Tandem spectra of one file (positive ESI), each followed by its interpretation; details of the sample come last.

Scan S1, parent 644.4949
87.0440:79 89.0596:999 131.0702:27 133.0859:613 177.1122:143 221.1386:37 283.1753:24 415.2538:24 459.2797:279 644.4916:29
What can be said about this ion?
Likely formula C32H66O11 ([M+NH4]+, ion C32H70NO11+). Likely class: Organooxygen compounds. RT = 12.0 min.
Peak formulas, by exact mass: m/z 644.4916 precursor; m/z 459.2797 C20H43O11+; m/z 177.1122 C8H17O4+; m/z 89.0596 C4H9O2+; m/z 87.0440 C4H7O2+
Chance of each structure for C32H66O11 [M+NH4]+: 0.37 CCCCCCCCCCCCOCCOCCOCCOCCOCCOCCOCCOCCOCCOCCO; 0.06 CC(C)CC(C)CC(CC(C)C)OCCOCCOCCOCCOCCOCCOCCOCCOCCOCCO; 0.04 CCCCCCCCCCC(C)OCCOCCOCCOCCOCCOCCOCCOCCOCCOCCO (in silico); 0.53 other

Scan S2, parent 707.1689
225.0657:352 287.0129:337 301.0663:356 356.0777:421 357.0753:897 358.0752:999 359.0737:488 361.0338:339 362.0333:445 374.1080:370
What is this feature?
No confident match or formula. RT = 12.0 min

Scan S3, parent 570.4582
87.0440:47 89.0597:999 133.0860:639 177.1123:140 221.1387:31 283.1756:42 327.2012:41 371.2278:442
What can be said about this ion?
Likely formula C29H60O9 ([M+NH4]+, ion C29H64NO9+). Likely class: Organooxygen compounds. RT = 12.0 min.
Peak formulas, by exact mass: m/z 371.2278 C16H35O9+; m/z 327.2012 C14H31O8+; m/z 283.1756 C12H27O7+; m/z 177.1123 C8H17O4+; m/z 89.0597 C4H9O2+; m/z 87.0440 C4H7O2+
Chance of each structure for C29H60O9 [M+NH4]+: 0.26 CCCCCCCCCCCC(C)OCCOCCOCCOCCOCCOCCOCCOCCO; 0.14 CCCCCCCCCCCCCOCCOCCOCCOCCOCCOCCOCCOCCO; 0.04 CCCCCCCCCCC(CC)OCCOCCOCCOCCOCCOCCOCCOCCO (in silico); 0.03 CCCCCCC(CCCCCC)OCCOCCOCCOCCOCCOCCOCCOCCO (in silico); 0.53 other

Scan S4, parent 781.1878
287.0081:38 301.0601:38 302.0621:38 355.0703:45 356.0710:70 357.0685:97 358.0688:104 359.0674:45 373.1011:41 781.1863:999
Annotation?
Not annotated. RT = 12.0 min

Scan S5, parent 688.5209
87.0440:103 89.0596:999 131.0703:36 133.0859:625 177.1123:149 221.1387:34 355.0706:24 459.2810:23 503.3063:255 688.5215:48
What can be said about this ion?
Likely formula C34H70O12 ([M+NH4]+, ion C34H74NO12+). Likely class: Organooxygen compounds. RT = 12.0 min.
Peak formulas, by exact mass: m/z 688.5215 precursor; m/z 503.3063 C22H47O12+; m/z 177.1123 C8H17O4+; m/z 89.0596 C4H9O2+; m/z 87.0440 C4H7O2+
Chance of each structure for C34H70O12 [M+NH4]+: 0.36 CCCCCCCCCCCCOCCOCCOCCOCCOCCOCCOCCOCCOCCOCCOCCO; 0.04 CCCCCCCCCCC(C)OCCOCCOCCOCCOCCOCCOCCOCCOCCOCCOCCO (in silico); 0.60 other

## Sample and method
Instrument: Orbitrap ID-X
Study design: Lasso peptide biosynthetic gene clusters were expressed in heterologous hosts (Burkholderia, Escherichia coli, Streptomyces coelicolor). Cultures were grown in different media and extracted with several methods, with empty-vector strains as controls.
Run type: blank
Method: Orbitrap ID-X LC-MS/MS
Study: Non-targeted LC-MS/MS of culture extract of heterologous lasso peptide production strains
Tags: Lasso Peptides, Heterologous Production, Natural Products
